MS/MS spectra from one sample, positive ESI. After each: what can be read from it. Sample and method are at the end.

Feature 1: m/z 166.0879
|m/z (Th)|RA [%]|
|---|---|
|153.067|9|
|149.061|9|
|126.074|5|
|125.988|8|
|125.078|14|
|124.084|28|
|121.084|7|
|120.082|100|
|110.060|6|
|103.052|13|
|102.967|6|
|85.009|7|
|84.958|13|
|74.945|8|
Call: Ion C9H12NO2+, likely [M+H]+ of C9H11NO2; structure open. Estimated probability 0.91. RT 339 s.
Ranked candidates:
- Phenylalanine, NC(Cc1ccccc1)C(=O)O as [M+H]+, p=16%
- Cinnamic acid, O=C(O)C=Cc1ccccc1 as [M+NH4]+, p=4%
- not listed, p=80%
Annotated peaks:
- 110.060 = C6H8NO+ loss of C3H4O
- 120.082 = C8H10N+ loss of CH2O2
- 149.061 = C9H9O2+ loss of NH3

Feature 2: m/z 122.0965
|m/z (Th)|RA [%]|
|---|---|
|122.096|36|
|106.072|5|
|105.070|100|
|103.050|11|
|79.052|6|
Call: Ion formula C8H12N+; adduct and structure open. Estimated probability 0.92. RT 345 s.
Annotated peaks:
- 105.070 = C8H9+ loss of NH3
- 122.096 = precursor

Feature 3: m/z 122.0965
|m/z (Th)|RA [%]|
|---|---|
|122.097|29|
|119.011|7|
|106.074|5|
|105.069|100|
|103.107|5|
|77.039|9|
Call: Ion formula C8H12N+; adduct and structure open. Estimated probability 1.00. RT 347 s.
Annotated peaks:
- 77.039 = C6H5+ loss of C2H7N
- 105.069 = C8H9+ loss of NH3
- 122.097 = precursor

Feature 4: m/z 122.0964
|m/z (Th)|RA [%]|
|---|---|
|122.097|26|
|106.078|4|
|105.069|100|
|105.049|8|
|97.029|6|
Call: Ion formula C8H12N+; adduct and structure open. Estimated probability 1.00. RT 348 s.
Annotated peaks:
- 105.069 = C8H9+ loss of NH3
- 122.097 = precursor

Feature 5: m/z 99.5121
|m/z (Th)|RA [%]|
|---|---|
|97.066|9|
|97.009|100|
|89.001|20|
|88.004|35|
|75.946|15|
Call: Unknown. RT 365 s.

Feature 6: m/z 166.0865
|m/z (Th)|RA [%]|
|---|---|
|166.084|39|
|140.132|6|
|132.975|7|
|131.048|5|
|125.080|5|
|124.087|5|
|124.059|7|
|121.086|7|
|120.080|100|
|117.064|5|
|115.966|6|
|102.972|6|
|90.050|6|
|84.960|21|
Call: Ion C9H12NO2+, likely [M+H]+ of C9H11NO2; structure open. Estimated probability 0.95. RT 374 s.
Ranked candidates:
- Phenylalanine, NC(Cc1ccccc1)C(=O)O as [M+H]+, p=21%
- Cinnamic acid, O=C(O)C=Cc1ccccc1 as [M+NH4]+, p=5%
- not listed, p=74%
Annotated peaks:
- 120.080 = C8H10N+ loss of CH2O2
- 131.048 = C9H7O+ loss of H2O + NH3

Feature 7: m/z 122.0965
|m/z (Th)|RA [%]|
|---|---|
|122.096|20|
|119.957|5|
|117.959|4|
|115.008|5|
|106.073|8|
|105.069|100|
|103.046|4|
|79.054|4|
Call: Ion formula C8H12N+; adduct and structure open. Likely class: Benzene and substituted derivatives. Estimated probability 1.00. RT 379 s.
Annotated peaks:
- 79.054 = C6H7+ loss of C2H5N
- 105.069 = C8H9+ loss of NH3
- 122.096 = precursor

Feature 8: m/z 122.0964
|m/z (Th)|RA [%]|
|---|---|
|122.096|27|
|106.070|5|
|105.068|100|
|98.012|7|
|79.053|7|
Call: Ion formula C8H12N+; adduct and structure open. Likely class: Benzene and substituted derivatives. Estimated probability 1.00. RT 384 s.
Annotated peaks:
- 79.053 = C6H7+ loss of C2H5N
- 105.068 = C8H9+ loss of NH3
- 122.096 = precursor

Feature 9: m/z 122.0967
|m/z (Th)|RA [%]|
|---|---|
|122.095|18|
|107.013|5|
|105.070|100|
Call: Ion formula C8H12N+; adduct and structure open. Likely class: Benzene and substituted derivatives. Estimated probability 1.00. RT 385 s.
Annotated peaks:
- 105.070 = C8H9+ loss of NH3
- 122.095 = precursor

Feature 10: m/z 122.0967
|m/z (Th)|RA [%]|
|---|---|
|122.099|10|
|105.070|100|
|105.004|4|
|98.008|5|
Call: Ion formula C8H12N+; adduct and structure open. Likely class: Benzene and substituted derivatives. Estimated probability 1.00. RT 386 s.
Annotated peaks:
- 105.070 = C8H9+ loss of NH3

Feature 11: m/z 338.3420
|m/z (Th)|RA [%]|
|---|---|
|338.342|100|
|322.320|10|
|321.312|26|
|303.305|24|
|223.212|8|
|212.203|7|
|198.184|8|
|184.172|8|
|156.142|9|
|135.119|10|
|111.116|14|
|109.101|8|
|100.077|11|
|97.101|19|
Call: Ion C22H44NO+, likely [M+H]+ of C22H43NO; structure open. Likely class: Fatty Acyls. Estimated probability 0.95. RT 471 s.
Annotated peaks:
- 97.101 = C7H13+
- 100.077 = C5H10NO+
- 109.101 = C8H13+
- 111.116 = C8H15+
- 198.184 = C12H24NO+
- 303.305 = C22H39+ loss of H2O + NH3
- 321.312 = C22H41O+ loss of NH3
- 338.342 = precursor

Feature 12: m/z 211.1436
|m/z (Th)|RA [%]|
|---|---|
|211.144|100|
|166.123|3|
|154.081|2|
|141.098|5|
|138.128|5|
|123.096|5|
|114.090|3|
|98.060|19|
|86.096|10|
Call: Ion C11H19N2O2+, likely [M+H]+ of C11H18N2O2; structure open. Estimated probability 0.97. RT 480 s.
Ranked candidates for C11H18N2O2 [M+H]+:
- Cyclo(proline-leucine), CC(C)CC1NC(=O)C2CCCN2C1=O, p=21%
- not listed, p=79%
Annotated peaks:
- 86.096 = C5H12N+
- 98.060 = C5H8NO+
- 114.090 = C6H12NO+ loss of C5H7NO
- 138.128 = C9H16N+ loss of C2H3NO2
- 166.123 = C10H16NO+ loss of CH3NO
- 211.144 = precursor

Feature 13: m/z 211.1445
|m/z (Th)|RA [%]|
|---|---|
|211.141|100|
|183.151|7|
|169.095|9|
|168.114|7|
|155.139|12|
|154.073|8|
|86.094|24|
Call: Not annotated. RT 535 s.

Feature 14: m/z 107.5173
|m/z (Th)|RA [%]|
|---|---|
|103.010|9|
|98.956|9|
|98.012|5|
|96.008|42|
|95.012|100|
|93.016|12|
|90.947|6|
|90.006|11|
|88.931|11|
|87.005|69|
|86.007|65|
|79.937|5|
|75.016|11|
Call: No annotation. RT 611 s.

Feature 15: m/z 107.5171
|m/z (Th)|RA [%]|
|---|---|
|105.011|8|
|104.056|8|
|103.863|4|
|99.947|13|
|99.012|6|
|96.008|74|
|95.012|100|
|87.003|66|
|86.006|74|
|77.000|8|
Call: Not annotated. RT 613 s.

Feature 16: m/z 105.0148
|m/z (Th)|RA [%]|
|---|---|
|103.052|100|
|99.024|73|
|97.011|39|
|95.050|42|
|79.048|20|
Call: Unknown. RT 614 s.

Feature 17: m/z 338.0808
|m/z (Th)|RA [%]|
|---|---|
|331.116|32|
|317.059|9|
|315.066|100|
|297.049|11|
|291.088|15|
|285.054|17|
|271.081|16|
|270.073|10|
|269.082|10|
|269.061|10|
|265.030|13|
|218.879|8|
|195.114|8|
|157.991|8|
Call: Unassigned. RT 625 s.

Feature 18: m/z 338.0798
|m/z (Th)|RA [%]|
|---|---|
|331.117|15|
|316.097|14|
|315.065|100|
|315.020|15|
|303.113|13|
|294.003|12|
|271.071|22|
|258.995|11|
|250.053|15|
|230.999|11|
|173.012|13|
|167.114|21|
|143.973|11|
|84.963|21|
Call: No confident match or formula. RT 626 s.

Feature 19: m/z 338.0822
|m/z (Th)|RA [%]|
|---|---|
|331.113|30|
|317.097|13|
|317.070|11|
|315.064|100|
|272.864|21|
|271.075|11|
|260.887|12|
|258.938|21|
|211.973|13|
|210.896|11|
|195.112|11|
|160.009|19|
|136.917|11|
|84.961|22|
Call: No annotation. RT 629 s.

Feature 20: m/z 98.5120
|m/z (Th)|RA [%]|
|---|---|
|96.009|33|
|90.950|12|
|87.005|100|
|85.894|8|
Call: Unknown. RT 634 s.

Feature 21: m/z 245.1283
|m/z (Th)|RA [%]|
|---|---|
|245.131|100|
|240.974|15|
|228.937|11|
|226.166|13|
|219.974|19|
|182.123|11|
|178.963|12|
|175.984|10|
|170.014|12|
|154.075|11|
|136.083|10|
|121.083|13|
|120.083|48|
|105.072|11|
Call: Not annotated. RT 663 s.

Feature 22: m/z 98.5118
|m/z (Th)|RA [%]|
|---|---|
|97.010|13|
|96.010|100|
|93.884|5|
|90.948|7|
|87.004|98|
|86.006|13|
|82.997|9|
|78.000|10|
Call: No annotation. RT 680 s.

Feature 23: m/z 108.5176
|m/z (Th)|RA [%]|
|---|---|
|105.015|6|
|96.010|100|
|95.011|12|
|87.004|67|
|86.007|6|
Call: Unassigned. RT 688 s.

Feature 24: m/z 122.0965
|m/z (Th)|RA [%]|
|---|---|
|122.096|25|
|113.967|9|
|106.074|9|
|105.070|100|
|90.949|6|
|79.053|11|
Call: Ion formula C8H12N+; adduct and structure open. Likely class: Benzene and substituted derivatives. Estimated probability 1.00. RT 689 s.
Annotated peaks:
- 79.053 = C6H7+ loss of C2H5N
- 105.070 = C8H9+ loss of NH3
- 122.096 = precursor

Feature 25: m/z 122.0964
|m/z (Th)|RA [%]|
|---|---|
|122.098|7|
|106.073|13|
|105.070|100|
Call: Ion formula C8H12N+; adduct and structure open. Likely class: Benzene and substituted derivatives. Estimated probability 1.00. RT 707 s.
Annotated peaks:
- 105.070 = C8H9+ loss of NH3

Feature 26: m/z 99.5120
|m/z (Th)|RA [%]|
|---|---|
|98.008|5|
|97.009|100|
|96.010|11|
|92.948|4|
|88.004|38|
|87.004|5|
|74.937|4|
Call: No confident match or formula. RT 724 s.

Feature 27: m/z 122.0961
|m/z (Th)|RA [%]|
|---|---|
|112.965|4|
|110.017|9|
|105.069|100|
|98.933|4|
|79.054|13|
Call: Ion formula C8H12N+; adduct and structure open. Likely class: Benzene and substituted derivatives. Estimated probability 1.00. RT 730 s.
Annotated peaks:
- 79.054 = C6H7+ loss of C2H5N
- 105.069 = C8H9+ loss of NH3

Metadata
Source given for the study: Escherichia coli
Acquired on: maXis 4G
Extract: solid-phase extraction, methanol eluate
Medium: tryptic soy broth
Material: culture supernatant
Project: AMG Bloom Attack
